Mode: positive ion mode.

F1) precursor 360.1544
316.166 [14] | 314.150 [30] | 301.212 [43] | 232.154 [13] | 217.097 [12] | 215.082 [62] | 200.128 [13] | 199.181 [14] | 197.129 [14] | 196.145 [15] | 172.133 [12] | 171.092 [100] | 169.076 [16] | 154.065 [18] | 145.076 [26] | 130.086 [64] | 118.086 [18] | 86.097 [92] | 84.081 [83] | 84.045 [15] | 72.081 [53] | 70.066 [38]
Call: Ion C18H22N3O5+, likely [M+H]+ of C18H21N3O5; structure open. Elutes at 96 s.
Assigned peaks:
  70.066 C4H8N+
  72.081 C4H10N+
  84.045 C4H6NO+
  84.081 C5H10N+
  86.097 C5H12N+
  118.086 C5H12NO2+
  130.086 C6H12NO2+
  145.076 C9H9N2+
  154.065 C11H8N+
  169.076 C11H9N2+
  171.092 C11H11N2+
  196.145 C10H18N3O+
  197.129 C10H17N2O2+
  200.128 C10H18NO3+
  215.082 C12H11N2O2+
  217.097 C12H13N2O2+
  314.150 C17H20N3O3+ (CH2O2 lost)
  316.166 C17H22N3O3+ (CO2 lost)

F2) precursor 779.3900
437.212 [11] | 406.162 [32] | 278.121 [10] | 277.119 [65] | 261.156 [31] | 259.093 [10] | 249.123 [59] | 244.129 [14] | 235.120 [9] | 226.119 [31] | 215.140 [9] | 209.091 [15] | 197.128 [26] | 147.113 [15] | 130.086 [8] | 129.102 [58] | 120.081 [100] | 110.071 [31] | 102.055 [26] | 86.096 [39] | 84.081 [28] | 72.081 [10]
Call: Ion C35H55N8O12+, likely [M+H]+ of C35H54N8O12; structure open. Class: Carboxylic acids and derivatives. Elutes at 100 s.
Assigned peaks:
  72.081 C4H10N+
  84.081 C5H10N+
  86.096 C5H12N+
  102.055 C4H8NO2+
  110.071 C5H8N3+
  120.081 C8H10N+
  129.102 C6H13N2O+
  130.086 C6H12NO2+
  147.113 C6H15N2O2+
  197.128 C10H17N2O2+
  209.091 C10H13N2O3+
  215.140 C10H19N2O3+
  226.119 C10H16N3O3+
  235.120 C11H15N4O2+
  244.129 C10H18N3O4+
  249.123 C13H17N2O3+

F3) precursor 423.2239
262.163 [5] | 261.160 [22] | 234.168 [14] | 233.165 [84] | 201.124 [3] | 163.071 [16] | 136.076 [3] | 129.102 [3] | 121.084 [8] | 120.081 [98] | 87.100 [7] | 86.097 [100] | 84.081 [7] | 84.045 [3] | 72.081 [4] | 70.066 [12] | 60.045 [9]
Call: Ion C20H31N4O6+, likely [M+H]+ of C20H30N4O6; structure open. Class: Polypeptides. Elutes at 102 s.
Candidates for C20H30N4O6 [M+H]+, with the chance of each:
  CCC(C)C(NC(=O)C(N)Cc1ccccc1)C(=O)NC(CO)C(=O)NCC(=O)O (in silico) (0.18)
  none of these (0.82)
Assigned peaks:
  60.045 C2H6NO+
  70.066 C4H8N+
  72.081 C4H10N+
  84.081 C5H10N+
  86.097 C5H12N+
  120.081 C8H10N+
  163.071 C5H11N2O4+
  233.165 C14H21N2O+
  261.160 C15H21N2O2+

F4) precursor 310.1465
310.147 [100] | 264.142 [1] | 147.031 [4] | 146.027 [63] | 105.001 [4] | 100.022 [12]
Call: Best formula C16H23NO3S as [M+H]+; not identified further. Elutes at 104 s.
Assigned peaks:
  100.022 C4H6NS+
  105.001 C3H5O2S+
  146.027 C5H8NO2S+
  310.147 C16H24NO3S+ precursor

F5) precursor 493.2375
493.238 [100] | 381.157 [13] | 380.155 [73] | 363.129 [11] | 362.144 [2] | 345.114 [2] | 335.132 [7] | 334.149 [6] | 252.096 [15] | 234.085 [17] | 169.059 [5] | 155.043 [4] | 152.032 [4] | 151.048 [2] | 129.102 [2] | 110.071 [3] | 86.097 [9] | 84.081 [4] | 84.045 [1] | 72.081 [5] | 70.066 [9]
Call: Ion C20H34N6NaO7+, likely [M+Na]+ of C20H34N6O7; structure open. Elutes at 105 s.
Candidates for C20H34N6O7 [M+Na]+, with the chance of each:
  CCC(C)C(NC(=O)C(CCC(N)=O)NC(=O)C1CCCN1C(=O)C(N)CC(N)=O)C(=O)O (in silico) (0.10)
  none of these (0.90)
Assigned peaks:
  70.066 C4H8N+
  72.081 C4H10N+
  84.081 C5H10N+
  86.097 C5H12N+
  110.071 C5H8N3+
  152.032 C5H7NNaO3+
  155.043 C4H8N2NaO3+
  169.059 C5H10N2NaO3+
  234.085 C9H13N3NaO3+
  363.129 C14H20N4NaO6+
  493.238 C20H34N6NaO7+ precursor

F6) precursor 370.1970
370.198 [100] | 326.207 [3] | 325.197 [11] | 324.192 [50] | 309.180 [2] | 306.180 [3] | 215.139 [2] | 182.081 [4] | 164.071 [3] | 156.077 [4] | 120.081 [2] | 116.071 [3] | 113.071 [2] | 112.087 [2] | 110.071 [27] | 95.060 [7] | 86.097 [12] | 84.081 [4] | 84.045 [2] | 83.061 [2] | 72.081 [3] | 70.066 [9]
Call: Ion C17H28N3O6+, likely [M+H]+ of C17H27N3O6; structure open. Class: Carboxylic acids and derivatives. Elutes at 107 s.
Candidates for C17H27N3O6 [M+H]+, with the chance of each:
  O=C(O)CCCCCCCCC(O)C(=O)NC(Cc1cnc[nH]1)C(=O)O (in silico) (0.09)
  O=C(O)CCCCCCCC(O)CC(=O)NC(Cc1cnc[nH]1)C(=O)O (in silico) (0.05)
  none of these (0.86)
Assigned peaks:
  70.066 C4H8N+
  72.081 C4H10N+
  84.045 C4H6NO+
  84.081 C5H10N+
  86.097 C5H12N+
  95.060 C5H7N2+
  110.071 C5H8N3+
  112.087 C5H10N3+
  116.071 C5H10NO2+
  120.081 C8H10N+
  156.077 C6H10N3O2+
  164.071 C9H10NO2+
  182.081 C9H12NO3+
  215.139 C10H19N2O3+
  306.180 C16H24N3O3+ (CH2O2 + H2O lost)
  309.180 C16H25N2O4+ (CH3NO2 lost)
  324.192 C16H26N3O4+ (CH2O2 lost)
  326.207 C16H28N3O4+ (CO2 lost)
  370.198 C17H28N3O6+ precursor

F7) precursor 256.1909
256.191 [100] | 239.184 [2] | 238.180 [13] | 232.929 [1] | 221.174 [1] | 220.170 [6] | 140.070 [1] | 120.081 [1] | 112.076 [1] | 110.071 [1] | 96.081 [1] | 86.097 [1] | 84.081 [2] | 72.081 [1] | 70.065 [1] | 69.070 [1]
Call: Ion C14H26NO3+, likely [M+H]+ of C14H25NO3; structure open. Elutes at 109 s.
Assigned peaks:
  69.070 C5H9+
  70.065 C4H8N+
  84.081 C5H10N+
  86.097 C5H12N+
  96.081 C6H10N+
  112.076 C6H10NO+
  120.081 C8H10N+
  140.070 C7H10NO2+
  220.170 C14H22NO+ (2 H2O lost)
  238.180 C14H24NO2+ (H2O lost)
  256.191 C14H26NO3+ precursor

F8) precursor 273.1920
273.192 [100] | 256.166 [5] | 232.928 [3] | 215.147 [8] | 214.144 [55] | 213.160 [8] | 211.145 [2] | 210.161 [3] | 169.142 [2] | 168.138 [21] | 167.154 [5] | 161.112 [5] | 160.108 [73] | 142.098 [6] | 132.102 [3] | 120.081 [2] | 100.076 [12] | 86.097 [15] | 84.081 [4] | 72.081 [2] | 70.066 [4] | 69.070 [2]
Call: Ion C12H25N4O3+, likely [M+H]+ of C12H24N4O3; structure open. Class: Carboxylic acids and derivatives. Elutes at 110 s.
Candidates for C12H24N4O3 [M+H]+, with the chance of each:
  CCC(C)C(NC(=O)CCCCNC(=N)N)C(=O)O (in silico) (0.18)
  CC(C)CC(NC(=O)CCCCNC(=N)N)C(=O)O (in silico) (0.04)
  none of these (0.78)
Assigned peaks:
  70.066 C4H8N+
  84.081 C5H10N+
  86.097 C5H12N+
  100.076 C5H10NO+
  132.102 C6H14NO2+
  142.098 C6H12N3O+
  160.108 C6H14N3O2+
  167.154 C10H19N2+
  168.138 C10H18NO+
  210.161 C11H20N3O+ (CH5NO2 lost)
  213.160 C11H21N2O2+ (CH4N2O lost)
  214.144 C11H20NO3+ (CH5N3 lost)
  256.166 C12H22N3O3+ (NH3 lost)
  273.192 C12H25N4O3+ precursor

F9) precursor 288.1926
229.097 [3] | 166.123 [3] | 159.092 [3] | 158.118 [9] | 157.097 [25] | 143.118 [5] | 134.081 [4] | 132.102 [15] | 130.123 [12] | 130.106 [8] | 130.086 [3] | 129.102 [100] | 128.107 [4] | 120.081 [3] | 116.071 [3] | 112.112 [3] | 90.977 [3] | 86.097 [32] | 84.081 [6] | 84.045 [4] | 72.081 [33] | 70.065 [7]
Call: Ion C13H26N3O4+, likely [M+H]+ of C13H25N3O4; structure open. Class: Carboxylic acids and derivatives. Elutes at 111 s.
Candidates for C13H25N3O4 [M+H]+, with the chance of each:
  Gly-Val-Leu, CC(C)CC(NC(=O)C(NC(=O)CN)C(C)C)C(=O)O (0.32)
  Gly-Val-Ile, CCC(C)C(NC(=O)C(NC(=O)CN)C(C)C)C(=O)O (0.07)
  none of these (0.61)
Assigned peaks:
  70.065 C4H8N+
  72.081 C4H10N+
  84.081 C5H10N+
  86.097 C5H12N+
  128.107 C7H14NO+
  129.102 C6H13N2O+
  130.123 C7H16NO+
  132.102 C6H14NO2+
  143.118 C7H15N2O+
  157.097 C7H13N2O2+
  158.118 C8H16NO2+

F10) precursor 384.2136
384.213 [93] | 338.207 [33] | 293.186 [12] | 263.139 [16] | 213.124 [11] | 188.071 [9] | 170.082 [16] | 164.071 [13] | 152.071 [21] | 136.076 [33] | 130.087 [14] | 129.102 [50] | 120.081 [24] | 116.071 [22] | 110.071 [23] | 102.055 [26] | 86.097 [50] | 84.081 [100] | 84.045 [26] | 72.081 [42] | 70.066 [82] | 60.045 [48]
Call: Composition C18H30N3O6+; not identified further. Another ion of the same compound would help confirm this. Elutes at 112 s.
Assigned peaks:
  60.045 C2H6NO+
  70.066 C4H8N+
  72.081 C4H10N+
  84.045 C4H6NO+
  84.081 C5H10N+
  86.097 C5H12N+
  102.055 C4H8NO2+
  110.071 C5H8N3+
  116.071 C5H10NO2+
  120.081 C8H10N+
  129.102 C6H13N2O+
  130.087 C6H12NO2+
  136.076 C8H10NO+
  152.071 C8H10NO2+
  164.071 C9H10NO2+
  170.082 C8H12NO3+
  188.071 C11H10NO2+
  213.124 C10H17N2O3+
  263.139 C14H19N2O3+
  293.186 C16H25N2O3+ (C2H5NO3 lost)
  338.207 C17H28N3O4+ (CH2O2 lost)
  384.213 C18H30N3O6+ precursor

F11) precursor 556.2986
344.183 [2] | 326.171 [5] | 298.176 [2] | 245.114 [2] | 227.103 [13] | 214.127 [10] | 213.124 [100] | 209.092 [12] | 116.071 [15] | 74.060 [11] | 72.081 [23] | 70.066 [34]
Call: Ion C25H42N5O9+, likely [M+H]+ of C25H41N5O9; structure open. Class: Polypeptides. Elutes at 113 s.
Candidates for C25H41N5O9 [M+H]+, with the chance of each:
  CC(=O)NC(C(=O)NC(C(=O)NC(C(=O)N1CCCC1C(=O)N1CCCC1C(=O)O)C(C)C)C(C)O)C(C)O (in silico) (0.20)
  none of these (0.80)
Assigned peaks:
  70.066 C4H8N+
  72.081 C4H10N+
  74.060 C3H8NO+
  116.071 C5H10NO2+
  209.092 C10H13N2O3+
  213.124 C10H17N2O3+
  227.103 C10H15N2O4+
  326.171 C15H24N3O5+

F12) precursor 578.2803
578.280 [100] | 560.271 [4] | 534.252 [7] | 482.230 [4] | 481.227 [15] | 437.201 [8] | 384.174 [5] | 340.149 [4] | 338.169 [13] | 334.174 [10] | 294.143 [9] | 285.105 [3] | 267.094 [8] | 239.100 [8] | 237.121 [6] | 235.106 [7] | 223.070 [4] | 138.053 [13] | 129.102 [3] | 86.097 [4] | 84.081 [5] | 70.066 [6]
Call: Ion C25H41N5NaO9+, likely [M+Na]+ of C25H41N5O9; structure open. Elutes at 113 s.
Assigned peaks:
  70.066 C4H8N+
  84.081 C5H10N+
  86.097 C5H12N+
  129.102 C6H13N2O+
  138.053 C5H9NNaO2+
  223.070 C8H12N2NaO4+
  235.106 C10H16N2NaO3+
  237.121 C10H18N2NaO3+
  239.100 C9H16N2NaO4+
  534.252 C23H37N5NaO8+ (C2H4O lost)
  560.271 C25H39N5NaO8+ (H2O lost)
  578.280 C25H41N5NaO9+ precursor

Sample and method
Organism or sample type: Mus musculus
MS platform: Q Exactive
Preparation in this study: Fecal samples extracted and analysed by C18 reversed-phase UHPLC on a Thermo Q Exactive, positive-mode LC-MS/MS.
This injection: treatment: sleep disruption; latitude and longitude as deposited: 42.06 N, 87.67 W; medium: regular chow diet; strain: C57BL/6N; time: day 4 of sleep disruption; material: feces; method: C18 RP UHPLC, Q Exactive, positive mode
Title: ONR MouseStudy
